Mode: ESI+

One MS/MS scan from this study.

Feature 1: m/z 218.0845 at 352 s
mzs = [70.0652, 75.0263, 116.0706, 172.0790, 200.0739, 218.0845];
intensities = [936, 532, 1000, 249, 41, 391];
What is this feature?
[M+H]+ of Captopril (C9H15NO3S); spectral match. CC(CS)C(=O)N1CCCC1C(=O)O.
Fragment ions: 70.0652 = C4H8N+ pyrrolinium (proline/pyrrolidine immonium); 75.0263 = C3H7S+ (C6H9NO3 lost); 116.0706 = C5H10NO2+ from *N1CCCC1C(=O)O; 172.0790 = C8H14NOS+ (CH2O2 lost); 200.0739 = C9H14NO2S+ (H2O lost); 218.0845 = precursor
